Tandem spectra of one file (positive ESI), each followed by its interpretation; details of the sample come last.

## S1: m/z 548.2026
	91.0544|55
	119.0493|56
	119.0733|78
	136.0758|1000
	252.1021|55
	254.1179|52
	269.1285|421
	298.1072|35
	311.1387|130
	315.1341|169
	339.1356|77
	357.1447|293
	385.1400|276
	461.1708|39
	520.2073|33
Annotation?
Ion C29H30N3O8+, likely [M+H]+ of C29H29N3O8; structure open. Class: Carboxylic acids and derivatives. tR 192 s.
Structure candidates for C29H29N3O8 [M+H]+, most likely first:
  0.18 CC(=O)NC1Cc2ccc(cc2)Oc2cc(ccc2O)CC(C(=O)O)N=C(O)C(Cc2ccc(O)cc2)N=C1O
  0.15 CC(=O)NC1Cc2cccc(c2)Oc2cc(ccc2O)CC(C(=O)O)NC(=O)C(Cc2ccc(O)cc2)NC1=O
  0.67 none of these

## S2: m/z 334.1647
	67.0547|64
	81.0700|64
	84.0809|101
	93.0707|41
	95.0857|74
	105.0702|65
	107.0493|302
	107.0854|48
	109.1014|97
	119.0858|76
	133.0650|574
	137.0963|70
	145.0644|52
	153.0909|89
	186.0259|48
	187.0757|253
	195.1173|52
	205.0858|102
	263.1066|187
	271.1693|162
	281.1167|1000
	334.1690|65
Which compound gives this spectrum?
Ion C18H24NO5+, likely [M+NH4]+ of C18H20O5; structure open. tR 195 s.

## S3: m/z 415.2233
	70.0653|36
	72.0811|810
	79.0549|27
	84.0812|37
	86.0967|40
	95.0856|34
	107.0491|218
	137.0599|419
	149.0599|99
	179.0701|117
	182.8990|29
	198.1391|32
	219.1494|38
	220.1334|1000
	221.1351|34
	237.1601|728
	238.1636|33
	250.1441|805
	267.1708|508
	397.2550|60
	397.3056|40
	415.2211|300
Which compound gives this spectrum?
Ion C23H31N2O5+, likely [M+H]+ of C23H30N2O5; structure open. tR 198 s.
Structure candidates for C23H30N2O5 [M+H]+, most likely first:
  0.21 COc1cc(CCC(=O)NCCCCNC(=O)CCc2ccc(O)cc2)ccc1O (in silico)
  0.79 none of these

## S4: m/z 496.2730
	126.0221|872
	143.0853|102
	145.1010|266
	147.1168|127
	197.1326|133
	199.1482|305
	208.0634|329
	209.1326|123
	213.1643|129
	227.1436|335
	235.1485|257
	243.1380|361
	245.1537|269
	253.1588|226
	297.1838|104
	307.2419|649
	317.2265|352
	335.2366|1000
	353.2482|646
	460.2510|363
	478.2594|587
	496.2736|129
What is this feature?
Ion formula C26H42NO6S+; adduct and structure open. Class: Steroids and steroid derivatives. tR 200 s.

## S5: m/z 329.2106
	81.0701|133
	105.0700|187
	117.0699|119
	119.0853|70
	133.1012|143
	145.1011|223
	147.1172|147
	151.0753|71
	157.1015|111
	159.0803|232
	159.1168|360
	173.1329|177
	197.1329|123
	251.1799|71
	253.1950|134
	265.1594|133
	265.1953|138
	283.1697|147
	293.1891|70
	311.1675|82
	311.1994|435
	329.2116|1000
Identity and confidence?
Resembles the [M+H-H2O]+ spectrum of FA 20:5;O (m/z 301.2162); the precursor differs by +CO. That gives C21H29O3+. The scaffold is a hypothesis. tR 204 s.

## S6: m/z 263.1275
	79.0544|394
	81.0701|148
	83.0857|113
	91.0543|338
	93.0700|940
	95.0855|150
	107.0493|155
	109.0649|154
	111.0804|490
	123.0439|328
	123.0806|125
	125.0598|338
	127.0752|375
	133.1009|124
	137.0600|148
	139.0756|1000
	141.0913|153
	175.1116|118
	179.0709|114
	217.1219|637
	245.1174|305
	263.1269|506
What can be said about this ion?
The ion is best explained as C15H19O4+. tR 205 s.

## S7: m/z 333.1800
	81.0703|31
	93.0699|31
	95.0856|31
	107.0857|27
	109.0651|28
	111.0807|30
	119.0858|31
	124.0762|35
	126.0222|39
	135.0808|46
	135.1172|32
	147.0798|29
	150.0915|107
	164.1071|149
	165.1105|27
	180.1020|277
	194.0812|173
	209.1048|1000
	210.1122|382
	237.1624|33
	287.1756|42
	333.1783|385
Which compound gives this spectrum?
Ion formula probably C18H25N2O4+. tR 207 s.

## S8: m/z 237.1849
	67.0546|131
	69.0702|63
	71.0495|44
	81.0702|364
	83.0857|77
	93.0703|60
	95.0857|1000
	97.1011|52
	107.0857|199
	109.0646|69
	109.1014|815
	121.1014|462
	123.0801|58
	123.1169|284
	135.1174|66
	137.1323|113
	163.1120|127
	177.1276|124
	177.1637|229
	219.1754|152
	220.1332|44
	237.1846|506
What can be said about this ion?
Ion C15H25O2+, likely [M+H]+ of C15H24O2; structure open. tR 207 s.

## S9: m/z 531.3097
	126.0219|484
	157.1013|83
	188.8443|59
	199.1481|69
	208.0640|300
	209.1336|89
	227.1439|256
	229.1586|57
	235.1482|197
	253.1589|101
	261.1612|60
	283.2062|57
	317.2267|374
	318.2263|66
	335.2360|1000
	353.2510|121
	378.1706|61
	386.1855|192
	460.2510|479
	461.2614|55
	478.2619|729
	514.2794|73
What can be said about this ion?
Ion C26H47N2O7S+, likely [M+NH4]+ of C26H43NO7S; structure open. Class: Steroids and steroid derivatives. tR 208 s.
Structure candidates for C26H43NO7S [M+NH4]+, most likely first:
  0.44 7-oxo-taurodeoxycholate, CC(CCC(=O)NCCS(=O)(=O)O)C1CCC2C3C(=O)CC4CC(O)CCC4(C)C3CC(O)C12C
  0.56 none of these

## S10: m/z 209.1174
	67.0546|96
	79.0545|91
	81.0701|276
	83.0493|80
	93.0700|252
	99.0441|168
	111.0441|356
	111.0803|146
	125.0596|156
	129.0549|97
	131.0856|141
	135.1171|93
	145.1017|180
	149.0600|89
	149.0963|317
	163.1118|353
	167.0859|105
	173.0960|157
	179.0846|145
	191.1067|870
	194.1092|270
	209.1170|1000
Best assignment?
Ion formula C12H17O3+; adduct and structure open. tR 211 s.

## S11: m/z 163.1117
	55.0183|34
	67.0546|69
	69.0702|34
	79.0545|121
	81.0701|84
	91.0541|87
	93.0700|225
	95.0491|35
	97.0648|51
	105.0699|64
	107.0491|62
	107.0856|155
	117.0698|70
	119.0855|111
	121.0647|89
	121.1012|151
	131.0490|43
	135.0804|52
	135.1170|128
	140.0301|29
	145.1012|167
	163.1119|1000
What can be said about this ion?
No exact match. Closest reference: Dihydrojasmonic Acid, CCCCCC1C(=O)CCC1CC(=O)O ([M+H-2H2O]+ 177.1274), shifted by -14.0157 (-CH2). Ion formula C11H15O+. The link is tentative. Co-elutes with S10, which gives this ion as a fragment: possibly formed in the source. tR 212 s.

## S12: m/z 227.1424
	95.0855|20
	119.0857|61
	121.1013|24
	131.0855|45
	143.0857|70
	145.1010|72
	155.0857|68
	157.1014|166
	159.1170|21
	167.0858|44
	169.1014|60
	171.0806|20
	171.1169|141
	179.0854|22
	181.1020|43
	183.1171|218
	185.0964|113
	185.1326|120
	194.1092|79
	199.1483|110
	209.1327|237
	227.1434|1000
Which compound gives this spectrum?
Ion formula C16H19O+; adduct and structure open. tR 212 s.

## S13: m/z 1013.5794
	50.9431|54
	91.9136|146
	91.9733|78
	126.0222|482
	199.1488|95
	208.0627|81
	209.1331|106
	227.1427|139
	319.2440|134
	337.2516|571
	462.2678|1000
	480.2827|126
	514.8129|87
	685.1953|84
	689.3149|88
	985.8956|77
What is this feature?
Ion formula C52H89N2O13S2+; adduct and structure open. This ion alone may not settle the call. tR 215 s.

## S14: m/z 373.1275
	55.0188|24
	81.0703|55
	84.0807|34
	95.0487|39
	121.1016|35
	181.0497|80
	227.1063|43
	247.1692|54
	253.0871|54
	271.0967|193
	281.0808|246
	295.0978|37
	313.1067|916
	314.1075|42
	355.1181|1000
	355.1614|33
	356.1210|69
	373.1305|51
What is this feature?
Ion C20H21O7+, likely [M+H]+ of C20H20O7; structure open. tR 215 s.

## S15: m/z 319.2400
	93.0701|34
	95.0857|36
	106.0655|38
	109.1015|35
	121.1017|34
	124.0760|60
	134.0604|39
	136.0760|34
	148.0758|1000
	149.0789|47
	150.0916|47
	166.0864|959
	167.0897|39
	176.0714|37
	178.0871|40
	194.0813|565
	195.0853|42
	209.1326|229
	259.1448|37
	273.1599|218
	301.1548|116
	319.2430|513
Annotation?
Not annotated. tR 215 s.

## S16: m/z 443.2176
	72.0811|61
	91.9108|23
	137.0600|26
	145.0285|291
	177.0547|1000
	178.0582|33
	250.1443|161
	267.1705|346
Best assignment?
Ion formula C24H31N2O6+; adduct and structure open. Class: Cinnamic acids and derivatives. tR 216 s.

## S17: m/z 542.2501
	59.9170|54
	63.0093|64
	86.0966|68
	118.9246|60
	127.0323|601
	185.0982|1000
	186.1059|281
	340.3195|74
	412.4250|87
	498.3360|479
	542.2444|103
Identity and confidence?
Unassigned. tR 222 s.

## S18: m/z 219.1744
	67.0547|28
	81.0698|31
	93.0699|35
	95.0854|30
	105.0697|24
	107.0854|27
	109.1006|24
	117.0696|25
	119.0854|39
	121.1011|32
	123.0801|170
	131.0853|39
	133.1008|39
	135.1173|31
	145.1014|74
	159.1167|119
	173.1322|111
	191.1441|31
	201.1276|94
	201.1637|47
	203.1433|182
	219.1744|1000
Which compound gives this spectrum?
Formula only (level 4): ion C15H23O+; adduct uncertain. tR 224 s.

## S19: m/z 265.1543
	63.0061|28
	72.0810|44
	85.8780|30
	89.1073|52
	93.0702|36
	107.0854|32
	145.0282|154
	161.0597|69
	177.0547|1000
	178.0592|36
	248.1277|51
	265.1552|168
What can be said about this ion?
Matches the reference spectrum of Feruloylputrescine. Formula C14H20N2O3, ion [M+H]+, structure COc1cc(C=CC(=O)NCCCCN)ccc1O. tR 227 s.

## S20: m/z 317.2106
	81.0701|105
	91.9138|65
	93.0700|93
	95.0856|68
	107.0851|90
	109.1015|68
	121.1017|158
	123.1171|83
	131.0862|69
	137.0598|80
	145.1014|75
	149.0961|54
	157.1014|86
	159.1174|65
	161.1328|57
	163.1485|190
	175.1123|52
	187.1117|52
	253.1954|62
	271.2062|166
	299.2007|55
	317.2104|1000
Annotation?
Ion formula C20H29O3+; adduct and structure open. tR 228 s.

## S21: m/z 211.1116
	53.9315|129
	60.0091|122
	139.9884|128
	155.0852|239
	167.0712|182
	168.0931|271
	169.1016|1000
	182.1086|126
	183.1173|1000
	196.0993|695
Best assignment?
Ion formula C15H15O+; adduct and structure open. tR 230 s.

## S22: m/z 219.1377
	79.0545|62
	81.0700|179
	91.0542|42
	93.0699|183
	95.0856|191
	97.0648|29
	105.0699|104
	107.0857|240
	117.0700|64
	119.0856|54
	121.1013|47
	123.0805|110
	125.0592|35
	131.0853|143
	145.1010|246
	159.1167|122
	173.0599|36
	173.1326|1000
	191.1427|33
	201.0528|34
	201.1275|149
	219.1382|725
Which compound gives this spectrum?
Ion C14H19O2+, likely [M+H]+ of C14H18O2; structure open. tR 231 s.

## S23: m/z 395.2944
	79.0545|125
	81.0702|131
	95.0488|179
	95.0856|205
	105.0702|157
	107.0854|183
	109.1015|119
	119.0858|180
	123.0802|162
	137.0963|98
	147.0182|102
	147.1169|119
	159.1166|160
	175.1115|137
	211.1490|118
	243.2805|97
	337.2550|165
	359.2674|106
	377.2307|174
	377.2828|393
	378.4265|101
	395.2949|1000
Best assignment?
Ion formula C27H39O2+; adduct and structure open. tR 238 s.
Structure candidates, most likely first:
  0.38 Calcipotriol, C=C1C(=CC=C2CCCC3(C)C2CCC3C(C)C=CC(O)C2CC2)CC(O)CC1O as [M+H-H2O]+
  0.08 CC12CCC(O)CC1=CCC1C2CCC2(C)C1CC1C3CCCCC3=CC(=O)C12 as [M+H]+
  0.08 CC(=O)C=CC(C)=CC(C)C1CCC2C(=CC=C3CC(O)CC(O)C3)CCCC21C as [M+H-H2O]+
  0.06 CC(CC#CC(C)(C)O)C1=CCC2C3=CC=C4CC(O)CCC4(C)C3CCC12C as [M+H]+
  0.06 C=C1CCC(O)CC1=CC=C1CCCC2(C)C(C(C)CC#CC(C)(C)O)=CCC12 as [M+H]+
  0.34 none of these

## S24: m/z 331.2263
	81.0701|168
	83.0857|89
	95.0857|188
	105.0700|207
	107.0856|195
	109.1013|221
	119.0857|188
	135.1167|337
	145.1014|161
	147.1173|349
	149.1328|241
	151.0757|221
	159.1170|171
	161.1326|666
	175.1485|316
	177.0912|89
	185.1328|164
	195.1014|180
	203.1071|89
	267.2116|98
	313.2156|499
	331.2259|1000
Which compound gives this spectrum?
Level 3: related to the [M+H-2H2O]+ ion of Muricholic acid, CC(CCC(=O)O)C1CCC2C3C(O)C(O)C4CC(O)CCC4(C)C3CCC12C, with -C3H6 (-42.0470 Da). Ion formula C21H31O3+. The link is tentative. tR 248 s.

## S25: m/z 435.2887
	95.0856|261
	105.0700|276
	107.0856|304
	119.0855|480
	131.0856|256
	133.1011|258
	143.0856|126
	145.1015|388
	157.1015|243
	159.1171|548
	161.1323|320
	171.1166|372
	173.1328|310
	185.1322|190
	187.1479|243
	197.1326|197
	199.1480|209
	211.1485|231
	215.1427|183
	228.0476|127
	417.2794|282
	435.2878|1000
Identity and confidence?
Ion formula C29H39O3+; adduct and structure open. tR 250 s.

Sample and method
Species: Mus musculus
Acquired on: Q Exactive
Study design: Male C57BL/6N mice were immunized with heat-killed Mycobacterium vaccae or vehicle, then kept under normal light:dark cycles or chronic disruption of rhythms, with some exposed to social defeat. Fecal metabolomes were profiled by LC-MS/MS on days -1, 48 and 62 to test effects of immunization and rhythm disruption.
Setting: normal light:dark cycle
Latitude and longitude as deposited: 40.10 N, 107.25 W
Material: feces
Social defeat: SHC
Method: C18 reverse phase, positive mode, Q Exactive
Time: day -1
Treatment: vehicle (borate-buffered saline)
Strain: C57BL/6N
Project: ONR Primary - Stool
